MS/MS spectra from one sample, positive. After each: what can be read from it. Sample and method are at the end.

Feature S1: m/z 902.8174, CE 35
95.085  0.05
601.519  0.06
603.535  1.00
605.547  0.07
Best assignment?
Lipid: TG 54:3 (C57H104O6, [M+NH4]+). Observed at 13.8 min.

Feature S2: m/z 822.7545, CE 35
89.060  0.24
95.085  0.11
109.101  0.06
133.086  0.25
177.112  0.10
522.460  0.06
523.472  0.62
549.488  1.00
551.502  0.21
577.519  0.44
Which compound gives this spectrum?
Peaks explained: 577.519 C37H69O4+, 551.502 C35H67O4+, 549.488 C35H65O4+, 523.472 C33H63O4+, 109.101 C8H13+, 95.085 C7H11+. Lipid: TG 48:1 (C51H96O6, [M+NH4]+). Observed at 14.1 min.

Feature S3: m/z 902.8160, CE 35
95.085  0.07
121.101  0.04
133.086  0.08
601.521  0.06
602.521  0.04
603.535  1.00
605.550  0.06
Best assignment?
Fragments: 605.550 C39H73O4+, 603.535 C39H71O4+, 95.085 C7H11+. Lipid: TG 54:3 (C57H104O6, [M+NH4]+). Only the total of carbons and double bonds is known. Observed at 14.1 min.

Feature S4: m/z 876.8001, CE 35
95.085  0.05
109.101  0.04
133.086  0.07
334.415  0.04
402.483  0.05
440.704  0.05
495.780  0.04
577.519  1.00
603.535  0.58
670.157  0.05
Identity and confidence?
Level 3: TG 52:2 | C55H102O6 | [M+NH4]+. Only the total of carbons and double bonds is known. Observed at 14.0 min.

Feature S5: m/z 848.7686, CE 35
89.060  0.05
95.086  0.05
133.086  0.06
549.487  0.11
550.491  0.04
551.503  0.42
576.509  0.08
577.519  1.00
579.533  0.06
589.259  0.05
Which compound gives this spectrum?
Assigned ions: 579.533 C37H71O4+, 577.519 C37H69O4+, 551.503 C35H67O4+, 549.487 C35H65O4+, 95.086 C7H11+. Best ion formula, uncertain: C53H102NO6+. Observed at 13.6 min.

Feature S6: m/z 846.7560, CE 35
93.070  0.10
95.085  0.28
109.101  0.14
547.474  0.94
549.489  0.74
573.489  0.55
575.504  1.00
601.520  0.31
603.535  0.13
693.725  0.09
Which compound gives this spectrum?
Fragment formulas: 601.520 C39H69O4+, 575.504 C37H67O4+, 573.489 C37H65O4+, 549.489 C35H65O4+, 547.474 C35H63O4+, 95.085 C7H11+. [M+NH4]+ of TG 50:3, C53H96O6 (rule-based lipid annotation). Only the total of carbons and double bonds is known. Observed at 13.7 min.

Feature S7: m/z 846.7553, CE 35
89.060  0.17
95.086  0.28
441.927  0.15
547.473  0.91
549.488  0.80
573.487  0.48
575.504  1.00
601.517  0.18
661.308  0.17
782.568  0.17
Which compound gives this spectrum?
Lipid: TG 50:3 (C53H96O6, [M+NH4]+). Observed at 13.5 min.

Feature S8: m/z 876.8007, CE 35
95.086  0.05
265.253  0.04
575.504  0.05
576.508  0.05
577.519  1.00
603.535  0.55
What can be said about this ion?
Peaks explained: 603.535 C39H71O4+, 577.519 C37H69O4+, 95.086 C7H11+. Level 3: TG 52:2 | C55H102O6 | [M+NH4]+. Observed at 13.7 min.

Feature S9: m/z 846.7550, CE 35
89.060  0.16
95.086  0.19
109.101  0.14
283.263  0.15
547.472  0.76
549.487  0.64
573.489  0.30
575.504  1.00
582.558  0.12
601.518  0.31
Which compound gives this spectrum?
Lipid: TG 50:3 (C53H96O6, [M+NH4]+). Sum composition; the individual chains are not resolved. Observed at 14.0 min.

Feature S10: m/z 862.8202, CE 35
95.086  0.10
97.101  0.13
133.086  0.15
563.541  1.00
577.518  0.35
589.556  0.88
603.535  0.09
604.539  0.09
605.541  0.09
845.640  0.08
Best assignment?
Best ion formula, uncertain: C55H108NO5+. Observed at 13.6 min.

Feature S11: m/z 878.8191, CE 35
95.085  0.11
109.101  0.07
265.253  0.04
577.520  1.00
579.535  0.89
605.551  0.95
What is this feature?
[M+NH4]+ of TG 52:1, C55H104O6 (rule-based lipid annotation). Observed at 13.4 min.

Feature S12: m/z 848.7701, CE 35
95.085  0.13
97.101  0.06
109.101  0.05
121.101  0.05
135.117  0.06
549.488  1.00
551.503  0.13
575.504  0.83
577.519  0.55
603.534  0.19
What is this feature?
Main product ions: 603.534 C39H71O4+, 577.519 C37H69O4+, 575.504 C37H67O4+, 549.488 C35H65O4+. Level 3: TG 50:2 | C53H98O6 | [M+NH4]+. Only the total of carbons and double bonds is known. Observed at 14.0 min.

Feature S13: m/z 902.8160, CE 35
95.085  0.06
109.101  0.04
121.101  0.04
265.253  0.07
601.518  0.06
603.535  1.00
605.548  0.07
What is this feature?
[M+NH4]+ of TG 54:3, C57H104O6 (rule-based lipid annotation). Only the total of carbons and double bonds is known. Observed at 13.9 min.

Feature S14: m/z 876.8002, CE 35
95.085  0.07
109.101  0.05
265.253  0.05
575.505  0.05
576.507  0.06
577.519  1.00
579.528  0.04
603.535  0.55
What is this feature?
triacylglycerol; TG 52:2; C55H102O6; [M+NH4]+. Observed at 13.9 min.

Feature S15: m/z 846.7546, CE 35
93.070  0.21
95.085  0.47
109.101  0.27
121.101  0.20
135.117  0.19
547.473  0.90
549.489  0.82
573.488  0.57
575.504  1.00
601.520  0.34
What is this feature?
[M+NH4]+ of TG 50:3, C53H96O6 (rule-based lipid annotation). Observed at 14.1 min.

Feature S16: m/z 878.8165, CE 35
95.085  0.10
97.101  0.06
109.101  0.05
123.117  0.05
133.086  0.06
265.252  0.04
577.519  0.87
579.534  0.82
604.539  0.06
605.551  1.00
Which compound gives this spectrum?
Lipid: TG 52:1 (C55H104O6, [M+NH4]+). Sum composition; the individual chains are not resolved. Observed at 13.5 min.

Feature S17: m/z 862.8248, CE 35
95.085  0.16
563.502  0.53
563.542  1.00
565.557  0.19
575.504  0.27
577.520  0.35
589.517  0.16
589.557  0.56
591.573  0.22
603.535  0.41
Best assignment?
Fragment formulas: 589.557 C39H73O3+, 563.542 C37H71O3+. Best ion formula, uncertain: C55H108NO5+. Observed at 13.7 min.

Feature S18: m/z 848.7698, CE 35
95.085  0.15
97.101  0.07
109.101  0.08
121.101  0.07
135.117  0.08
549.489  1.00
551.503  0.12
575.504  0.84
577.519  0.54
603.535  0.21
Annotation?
Level 3: TG 50:2 | C53H98O6 | [M+NH4]+. Sum composition; the individual chains are not resolved. Observed at 14.1 min.

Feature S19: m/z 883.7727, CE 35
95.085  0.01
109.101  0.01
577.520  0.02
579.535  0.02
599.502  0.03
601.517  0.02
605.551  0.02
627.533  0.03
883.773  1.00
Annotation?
Main product ions: 627.533 C39H72NaO4+, 605.551 C39H73O4+, 599.502 C37H68NaO4+, 577.520 C37H69O4+. Ion C55H104NaO6+, likely [M+Na]+ of C55H104O6; structure open. Class: Glycerolipids. (p = 0.98). Observed at 13.3 min.

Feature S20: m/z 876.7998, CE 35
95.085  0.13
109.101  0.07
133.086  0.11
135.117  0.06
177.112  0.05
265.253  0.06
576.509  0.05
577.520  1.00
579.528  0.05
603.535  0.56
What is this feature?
triacylglycerol; TG 52:2; C55H102O6; [M+NH4]+. Sum composition; the individual chains are not resolved. Observed at 14.1 min.

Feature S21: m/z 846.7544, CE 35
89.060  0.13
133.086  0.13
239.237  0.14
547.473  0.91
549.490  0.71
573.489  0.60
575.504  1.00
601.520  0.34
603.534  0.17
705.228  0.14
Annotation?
[M+NH4]+ of TG 50:3, C53H96O6 (rule-based lipid annotation). Sum composition; the individual chains are not resolved. Observed at 13.8 min.

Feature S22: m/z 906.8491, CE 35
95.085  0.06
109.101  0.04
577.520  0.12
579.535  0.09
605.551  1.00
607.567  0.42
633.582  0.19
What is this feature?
Fragment formulas: 633.582 C41H77O4+, 607.567 C39H75O4+, 605.551 C39H73O4+, 579.535 C37H71O4+, 577.520 C37H69O4+, 95.085 C7H11+. [M+NH4]+ of TG 54:1, C57H108O6 (rule-based lipid annotation). Only the total of carbons and double bonds is known. Observed at 13.8 min.

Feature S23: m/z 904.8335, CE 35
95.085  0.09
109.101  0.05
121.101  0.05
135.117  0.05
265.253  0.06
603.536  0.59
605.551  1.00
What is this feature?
Lipid: TG 54:2 (C57H106O6, [M+NH4]+). Sum composition; the individual chains are not resolved. Observed at 13.4 min.

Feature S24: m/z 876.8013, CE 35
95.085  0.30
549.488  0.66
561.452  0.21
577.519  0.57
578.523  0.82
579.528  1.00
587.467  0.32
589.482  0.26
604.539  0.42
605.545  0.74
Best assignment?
Assigned ions: 577.519 C37H69O4+, 549.488 C35H65O4+, 95.085 C7H11+. Lipid: TG 52:2 (C55H102O6, [M+NH4]+). Sum composition; the individual chains are not resolved. Observed at 13.8 min.

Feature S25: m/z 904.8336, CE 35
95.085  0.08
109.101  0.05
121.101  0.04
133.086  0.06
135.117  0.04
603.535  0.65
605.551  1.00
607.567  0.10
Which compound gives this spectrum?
Lipid: TG 54:2 (C57H106O6, [M+NH4]+). Observed at 13.5 min.

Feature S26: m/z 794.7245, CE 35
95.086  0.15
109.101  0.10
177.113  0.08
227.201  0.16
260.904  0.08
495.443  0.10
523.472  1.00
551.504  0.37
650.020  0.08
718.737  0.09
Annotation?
Ion C49H96NO6+, likely [M+NH4]+ of C49H92O6; structure open. Class: Glycerolipids. (p = 1.00). Observed at 13.7 min.

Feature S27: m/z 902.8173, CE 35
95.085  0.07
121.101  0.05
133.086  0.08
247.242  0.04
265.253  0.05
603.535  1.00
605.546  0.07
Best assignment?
Main product ions: 603.535 C39H71O4+, 95.085 C7H11+. [M+NH4]+ of TG 54:3, C57H104O6 (rule-based lipid annotation). Observed at 13.4 min.

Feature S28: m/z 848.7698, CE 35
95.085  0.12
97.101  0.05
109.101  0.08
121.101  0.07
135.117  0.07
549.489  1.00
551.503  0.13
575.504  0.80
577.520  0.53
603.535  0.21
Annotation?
Main product ions: 575.504 C37H67O4+, 549.489 C35H65O4+. Lipid: TG 50:2 (C53H98O6, [M+NH4]+). Observed at 13.4 min.

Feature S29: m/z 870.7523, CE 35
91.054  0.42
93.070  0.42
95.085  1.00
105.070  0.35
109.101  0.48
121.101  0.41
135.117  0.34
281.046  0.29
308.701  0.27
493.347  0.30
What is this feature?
Composition C53H101NNaO6+; not identified further. Another ion of the same compound would help confirm this. (p = 0.96). Observed at 14.0 min.

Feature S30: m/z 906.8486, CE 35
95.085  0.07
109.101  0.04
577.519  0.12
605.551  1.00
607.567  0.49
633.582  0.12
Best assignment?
Level 3: TG 54:1 | C57H108O6 | [M+NH4]+. Sum composition; the individual chains are not resolved. Observed at 13.9 min.

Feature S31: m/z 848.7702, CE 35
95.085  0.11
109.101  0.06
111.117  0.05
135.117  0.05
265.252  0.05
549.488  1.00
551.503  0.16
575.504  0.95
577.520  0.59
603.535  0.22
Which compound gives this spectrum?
triacylglycerol; TG 50:2; C53H98O6; [M+NH4]+. Sum composition; the individual chains are not resolved. Observed at 13.6 min.

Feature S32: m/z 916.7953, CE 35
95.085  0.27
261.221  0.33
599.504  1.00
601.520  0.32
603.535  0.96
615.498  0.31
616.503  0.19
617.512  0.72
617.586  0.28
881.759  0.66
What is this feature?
Fragment formulas: 881.759 C57H101O6+, 617.512 C39H69O5+, 603.535 C39H71O4+, 601.520 C39H69O4+, 599.504 C39H67O4+, 261.221 C18H29O+. Ion C57H106NO7+, likely [M+NH4]+ of C57H102O7; structure open. Class: Glycerolipids. (p = 0.93). Observed at 14.1 min.

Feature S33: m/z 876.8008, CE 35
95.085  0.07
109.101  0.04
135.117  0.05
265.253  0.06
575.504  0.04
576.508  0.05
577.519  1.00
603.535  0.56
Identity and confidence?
Main product ions: 603.535 C39H71O4+, 577.519 C37H69O4+, 575.504 C37H67O4+, 265.253 C18H33O+, 109.101 C8H13+, 95.085 C7H11+. [M+NH4]+ of TG 52:2, C55H102O6 (rule-based lipid annotation). Observed at 13.5 min.

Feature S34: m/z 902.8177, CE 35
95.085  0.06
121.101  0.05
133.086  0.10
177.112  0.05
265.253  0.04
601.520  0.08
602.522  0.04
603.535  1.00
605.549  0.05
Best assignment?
triacylglycerol; TG 54:3; C57H104O6; [M+NH4]+. Observed at 13.7 min.

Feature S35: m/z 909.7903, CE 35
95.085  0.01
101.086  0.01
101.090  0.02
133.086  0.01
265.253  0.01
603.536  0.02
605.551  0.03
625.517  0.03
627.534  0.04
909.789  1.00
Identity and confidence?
Ion C57H106NaO6+, likely [M+Na]+ of C57H106O6; structure open. Class: Glycerolipids. (p = 0.93). Observed at 13.4 min.

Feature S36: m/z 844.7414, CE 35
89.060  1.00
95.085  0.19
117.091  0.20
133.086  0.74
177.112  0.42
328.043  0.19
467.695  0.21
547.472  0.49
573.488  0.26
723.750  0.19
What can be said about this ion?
[M+NH4]+ of TG 50:4, C53H94O6 (rule-based lipid annotation). Observed at 14.0 min.

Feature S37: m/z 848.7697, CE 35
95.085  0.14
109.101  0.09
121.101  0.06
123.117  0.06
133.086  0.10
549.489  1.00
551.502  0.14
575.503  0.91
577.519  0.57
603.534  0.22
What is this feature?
Fragment formulas: 577.519 C37H69O4+, 575.503 C37H67O4+, 549.489 C35H65O4+. triacylglycerol; TG 50:2; C53H98O6; [M+NH4]+. Sum composition; the individual chains are not resolved. Observed at 13.5 min.

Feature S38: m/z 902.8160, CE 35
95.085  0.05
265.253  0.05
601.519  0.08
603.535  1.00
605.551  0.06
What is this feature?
Lipid: TG 54:3 (C57H104O6, [M+NH4]+). Only the total of carbons and double bonds is known. Observed at 14.0 min.

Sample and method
Organism or sample type: Homo sapiens
Mass spectrometer: Obitrap ID-X Tribrid
Sample metadata: clinical group: deceased body donor; decomposition stage: Fresh; material: tibial bone; method: reversed-phase C18, positive ESI, lipidomics; time: 2-10 days (fresh, pre-placement)
Project: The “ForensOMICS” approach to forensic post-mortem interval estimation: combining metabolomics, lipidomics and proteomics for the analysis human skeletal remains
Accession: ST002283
